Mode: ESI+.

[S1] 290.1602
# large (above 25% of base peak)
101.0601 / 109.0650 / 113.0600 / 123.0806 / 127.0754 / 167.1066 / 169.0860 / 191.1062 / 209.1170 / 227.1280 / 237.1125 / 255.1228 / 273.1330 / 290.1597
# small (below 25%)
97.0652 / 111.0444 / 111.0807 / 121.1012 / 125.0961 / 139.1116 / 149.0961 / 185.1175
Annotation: Fragment formulas: 255.1228 C13H19O5+, 237.1125 C13H17O4+, 169.0860 C9H13O3+. Composition C13H24NO6+; not identified further. (p = 1.00). Retention time: 3.8 min.

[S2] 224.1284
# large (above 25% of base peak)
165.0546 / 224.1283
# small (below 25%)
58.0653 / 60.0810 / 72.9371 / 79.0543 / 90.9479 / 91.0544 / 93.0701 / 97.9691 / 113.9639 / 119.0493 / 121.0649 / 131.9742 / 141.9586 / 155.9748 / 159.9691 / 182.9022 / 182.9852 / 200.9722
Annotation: Assigned ions: 165.0546 C9H9O3+, 121.0649 C8H9O+, 93.0701 C7H9+. Composition C12H18NO3+; not identified further. (p = 1.00). Retention time: 3.8 min.

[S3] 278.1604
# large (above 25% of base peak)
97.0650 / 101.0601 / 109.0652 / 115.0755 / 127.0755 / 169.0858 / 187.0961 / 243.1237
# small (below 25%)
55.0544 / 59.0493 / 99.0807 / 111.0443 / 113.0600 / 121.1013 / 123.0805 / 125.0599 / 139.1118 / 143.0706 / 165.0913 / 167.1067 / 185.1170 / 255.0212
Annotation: Main product ions: 169.0858 C9H13O3+, 115.0755 C6H11O2+, 109.0652 C7H9O+, 97.0650 C6H9O+. Likely formula C12H20O6 ([M+NH4]+, ion C12H24NO6+). (p = 0.97). Retention time: 3.7 min.

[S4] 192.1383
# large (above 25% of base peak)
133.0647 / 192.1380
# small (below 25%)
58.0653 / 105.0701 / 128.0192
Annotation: Fragments: 133.0647 C9H9O+, 58.0653 C3H8N+. Composition C12H18NO+; not identified further. (p = 0.91). Retention time: 3.8 min.
Chance of each structure for C12H18NO [M]+: (4-acetylphenyl)methyl-trimethylazanium, CC(=O)c1ccc(C[N+](C)(C)C)cc1 30%; something else 70%

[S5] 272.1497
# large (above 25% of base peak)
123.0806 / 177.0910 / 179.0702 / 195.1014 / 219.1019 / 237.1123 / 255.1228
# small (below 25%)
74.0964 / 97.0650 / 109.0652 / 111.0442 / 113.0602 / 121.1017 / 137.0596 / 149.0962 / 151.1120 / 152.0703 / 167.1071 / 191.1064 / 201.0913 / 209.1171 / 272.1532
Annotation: Fragments: 255.1228 C13H19O5+, 237.1123 C13H17O4+, 195.1014 C11H15O3+, 179.0702 C10H11O3+. Composition C13H22NO5+; not identified further. (p = 1.00). Retention time: 3.9 min.

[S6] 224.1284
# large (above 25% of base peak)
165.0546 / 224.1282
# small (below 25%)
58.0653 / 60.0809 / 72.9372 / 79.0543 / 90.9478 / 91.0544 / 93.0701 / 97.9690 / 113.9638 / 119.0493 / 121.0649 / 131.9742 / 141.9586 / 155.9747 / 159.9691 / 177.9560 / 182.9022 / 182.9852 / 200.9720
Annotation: Peaks explained: 165.0546 C9H9O3+, 121.0649 C8H9O+, 93.0701 C7H9+, 79.0543 C6H7+, 60.0809 C3H10N+, 58.0653 C3H8N+. Composition C12H18NO3+; not identified further. (p = 1.00). Retention time: 3.6 min.

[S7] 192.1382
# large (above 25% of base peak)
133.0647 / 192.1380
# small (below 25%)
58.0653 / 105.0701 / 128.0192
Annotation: Composition C12H18NO+; not identified further. (p = 0.91). Retention time: 3.7 min.
Chance of each structure for C12H18NO [M]+: (4-acetylphenyl)methyl-trimethylazanium, CC(=O)c1ccc(C[N+](C)(C)C)cc1 30%; something else 70%

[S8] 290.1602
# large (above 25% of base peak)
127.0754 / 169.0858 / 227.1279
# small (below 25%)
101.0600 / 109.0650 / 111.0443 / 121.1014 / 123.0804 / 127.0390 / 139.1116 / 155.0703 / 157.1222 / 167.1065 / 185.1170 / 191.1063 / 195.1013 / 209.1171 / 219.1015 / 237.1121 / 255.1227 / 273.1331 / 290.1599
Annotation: Peaks explained: 227.1279 C12H19O4+, 169.0858 C9H13O3+, 127.0754 C7H11O2+. Composition C13H24NO6+; not identified further. (p = 0.98). Retention time: 3.6 min.

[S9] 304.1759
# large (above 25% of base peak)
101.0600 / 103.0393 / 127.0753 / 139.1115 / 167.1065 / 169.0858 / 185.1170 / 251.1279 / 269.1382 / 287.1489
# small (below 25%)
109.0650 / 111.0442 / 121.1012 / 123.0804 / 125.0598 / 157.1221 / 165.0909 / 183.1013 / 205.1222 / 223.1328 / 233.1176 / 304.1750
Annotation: Peaks explained: 287.1489 C14H23O6+, 269.1382 C14H21O5+, 185.1170 C10H17O3+, 169.0858 C9H13O3+, 127.0753 C7H11O2+, 103.0393 C4H7O3+. Likely formula C14H22O6 ([M+NH4]+, ion C14H26NO6+). (p = 0.99). Retention time: 3.5 min.

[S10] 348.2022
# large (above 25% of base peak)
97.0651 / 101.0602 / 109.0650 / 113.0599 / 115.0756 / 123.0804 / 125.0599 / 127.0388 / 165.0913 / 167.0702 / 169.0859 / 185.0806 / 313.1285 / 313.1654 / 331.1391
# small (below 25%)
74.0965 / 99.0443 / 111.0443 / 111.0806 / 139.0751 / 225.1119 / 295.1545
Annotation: Fragment formulas: 169.0859 C9H13O3+, 115.0756 C6H11O2+, 97.0651 C6H9O+. Composition C16H30NO7+; not identified further. (p = 0.96). Retention time: 3.8 min.

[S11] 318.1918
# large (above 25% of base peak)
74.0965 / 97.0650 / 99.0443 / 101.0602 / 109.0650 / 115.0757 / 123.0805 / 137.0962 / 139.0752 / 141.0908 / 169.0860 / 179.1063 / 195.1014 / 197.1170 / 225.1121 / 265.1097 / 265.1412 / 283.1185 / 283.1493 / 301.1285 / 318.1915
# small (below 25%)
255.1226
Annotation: Fragments: 225.1121 C12H17O4+, 139.0752 C8H11O2+, 97.0650 C6H9O+. Composition C15H28NO6+; not identified further. (p = 0.94). Retention time: 3.6 min.

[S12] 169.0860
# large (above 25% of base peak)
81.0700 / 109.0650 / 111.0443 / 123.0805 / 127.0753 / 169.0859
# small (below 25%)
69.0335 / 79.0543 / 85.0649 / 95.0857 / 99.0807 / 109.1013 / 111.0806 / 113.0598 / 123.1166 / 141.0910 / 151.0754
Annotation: Fragments: 123.0805 C8H11O+, 109.0650 C7H9O+. Composition C9H13O3+; not identified further. (p = 1.00). Retention time: 3.6 min.

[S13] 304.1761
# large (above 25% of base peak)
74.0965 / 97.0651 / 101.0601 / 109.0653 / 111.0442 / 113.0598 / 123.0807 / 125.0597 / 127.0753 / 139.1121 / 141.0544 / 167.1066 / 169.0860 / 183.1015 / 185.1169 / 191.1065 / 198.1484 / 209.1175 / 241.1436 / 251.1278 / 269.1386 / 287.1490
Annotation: Composition C14H26NO6+; not identified further. (p = 1.00). Retention time: 3.8 min.

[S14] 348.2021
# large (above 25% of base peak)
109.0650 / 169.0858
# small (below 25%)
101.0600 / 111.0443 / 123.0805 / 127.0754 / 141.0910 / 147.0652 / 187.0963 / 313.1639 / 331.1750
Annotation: Fragments: 169.0858 C9H13O3+, 123.0805 C8H11O+, 109.0650 C7H9O+, 101.0600 C5H9O2+. Likely formula C16H26O7 ([M+NH4]+, ion C16H30NO7+). (p = 0.97). Retention time: 3.6 min.

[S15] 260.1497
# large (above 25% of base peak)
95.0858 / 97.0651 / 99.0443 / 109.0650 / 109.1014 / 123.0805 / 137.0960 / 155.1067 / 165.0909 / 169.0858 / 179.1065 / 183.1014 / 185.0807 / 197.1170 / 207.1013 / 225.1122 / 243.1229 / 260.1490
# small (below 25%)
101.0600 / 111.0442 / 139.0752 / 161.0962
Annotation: Fragment formulas: 225.1122 C12H17O4+, 197.1170 C11H17O3+, 179.1065 C11H15O2+, 169.0858 C9H13O3+, 137.0960 C9H13O+, 109.1014 C8H13+. Composition C12H22NO5+; not identified further. (p = 1.00). Retention time: 3.6 min.

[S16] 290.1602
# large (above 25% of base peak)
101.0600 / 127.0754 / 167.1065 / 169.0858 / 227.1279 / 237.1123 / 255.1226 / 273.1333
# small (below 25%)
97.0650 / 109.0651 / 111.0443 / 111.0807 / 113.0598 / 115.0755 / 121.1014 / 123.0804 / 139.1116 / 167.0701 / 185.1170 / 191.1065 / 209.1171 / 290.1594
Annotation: Assigned ions: 273.1333 C13H21O6+, 255.1226 C13H19O5+, 237.1123 C13H17O4+, 227.1279 C12H19O4+, 169.0858 C9H13O3+, 127.0754 C7H11O2+. Composition C13H24NO6+; not identified further. (p = 0.98). Retention time: 3.7 min.

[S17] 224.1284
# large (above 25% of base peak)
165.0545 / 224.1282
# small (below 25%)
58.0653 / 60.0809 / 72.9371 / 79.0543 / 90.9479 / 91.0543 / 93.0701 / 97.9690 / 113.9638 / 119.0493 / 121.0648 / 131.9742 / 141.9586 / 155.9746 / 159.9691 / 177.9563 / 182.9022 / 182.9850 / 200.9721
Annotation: Fragment formulas: 165.0545 C9H9O3+, 121.0648 C8H9O+, 93.0701 C7H9+. Composition C12H18NO3+; not identified further. (p = 1.00). Retention time: 3.7 min.

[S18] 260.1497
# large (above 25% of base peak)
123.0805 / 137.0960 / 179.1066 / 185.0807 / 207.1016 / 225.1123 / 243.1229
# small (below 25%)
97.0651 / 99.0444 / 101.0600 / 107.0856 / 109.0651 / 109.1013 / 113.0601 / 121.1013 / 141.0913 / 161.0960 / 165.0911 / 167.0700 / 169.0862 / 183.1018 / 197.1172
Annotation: Main product ions: 243.1229 C12H19O5+, 225.1123 C12H17O4+, 207.1016 C12H15O3+, 185.0807 C9H13O4+, 179.1066 C11H15O2+, 123.0805 C8H11O+. Likely formula C12H18O5 ([M+NH4]+, ion C12H22NO5+). (p = 0.97). Retention time: 3.8 min.

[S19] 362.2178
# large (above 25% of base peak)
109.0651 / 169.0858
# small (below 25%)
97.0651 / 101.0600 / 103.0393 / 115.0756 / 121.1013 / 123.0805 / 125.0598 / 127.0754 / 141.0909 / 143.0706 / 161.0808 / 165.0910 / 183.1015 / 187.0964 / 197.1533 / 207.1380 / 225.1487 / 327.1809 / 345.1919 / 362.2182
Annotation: Main product ions: 169.0858 C9H13O3+, 109.0651 C7H9O+. Likely formula C17H28O7 ([M+NH4]+, ion C17H32NO7+). (p = 0.98). Retention time: 3.7 min.

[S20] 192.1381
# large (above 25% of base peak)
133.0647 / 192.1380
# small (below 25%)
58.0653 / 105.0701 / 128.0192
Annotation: Fragment formulas: 133.0647 C9H9O+, 105.0701 C8H9+, 58.0653 C3H8N+. Composition C12H18NO+; not identified further. (p = 0.91). Retention time: 3.6 min.
Chance of each structure for C12H18NO [M]+: (4-acetylphenyl)methyl-trimethylazanium, CC(=O)c1ccc(C[N+](C)(C)C)cc1 30%; something else 70%

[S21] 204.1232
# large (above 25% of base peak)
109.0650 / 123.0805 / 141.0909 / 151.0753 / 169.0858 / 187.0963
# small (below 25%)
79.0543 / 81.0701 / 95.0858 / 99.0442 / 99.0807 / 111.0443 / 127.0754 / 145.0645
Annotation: Assigned ions: 187.0963 C9H15O4+, 169.0858 C9H13O3+, 141.0909 C8H13O2+. Level 3: related to the [M+NH4]+ ion of gamma-Octanolactone, CCCCC1CCC(=O)O1, with +CO2 (+43.9898 Da). That gives C9H14O4 ([M+NH4]+). The formula is firmer than the structure. Retention time: 3.6 min.

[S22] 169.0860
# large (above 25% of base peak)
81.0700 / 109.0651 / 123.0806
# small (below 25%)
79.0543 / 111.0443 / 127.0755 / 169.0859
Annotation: Fragments: 109.0651 C7H9O+, 81.0700 C6H9+. Composition C9H13O3+; not identified further. (p = 1.00). Retention time: 3.9 min.

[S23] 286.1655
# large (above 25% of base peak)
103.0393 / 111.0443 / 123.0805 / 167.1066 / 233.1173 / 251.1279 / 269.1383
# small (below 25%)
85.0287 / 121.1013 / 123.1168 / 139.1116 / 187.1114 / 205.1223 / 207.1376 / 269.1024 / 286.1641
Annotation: Peaks explained: 167.1066 C10H15O2+, 111.0443 C6H7O2+. Likely formula C14H20O5 ([M+NH4]+, ion C14H24NO5+). (p = 0.98). Retention time: 3.8 min.

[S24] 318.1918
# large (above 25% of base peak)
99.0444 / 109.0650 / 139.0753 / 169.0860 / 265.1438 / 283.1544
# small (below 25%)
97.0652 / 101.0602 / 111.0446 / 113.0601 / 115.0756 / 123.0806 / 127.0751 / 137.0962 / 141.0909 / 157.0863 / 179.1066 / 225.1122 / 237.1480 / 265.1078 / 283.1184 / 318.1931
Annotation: Likely formula C15H24O6 ([M+NH4]+, ion C15H28NO6+). (p = 0.98). Retention time: 3.8 min.

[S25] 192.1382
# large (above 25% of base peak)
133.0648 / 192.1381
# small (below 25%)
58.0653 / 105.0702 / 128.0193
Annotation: Fragment formulas: 133.0648 C9H9O+, 105.0702 C8H9+, 58.0653 C3H8N+. Composition C12H18NO+; not identified further. (p = 0.91). Retention time: 3.9 min.
Chance of each structure for C12H18NO [M]+: (4-acetylphenyl)methyl-trimethylazanium, CC(=O)c1ccc(C[N+](C)(C)C)cc1 30%; something else 70%

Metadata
Species named by the depositors: Cyanobacteria
Acquired on: Q Exactive
Preparation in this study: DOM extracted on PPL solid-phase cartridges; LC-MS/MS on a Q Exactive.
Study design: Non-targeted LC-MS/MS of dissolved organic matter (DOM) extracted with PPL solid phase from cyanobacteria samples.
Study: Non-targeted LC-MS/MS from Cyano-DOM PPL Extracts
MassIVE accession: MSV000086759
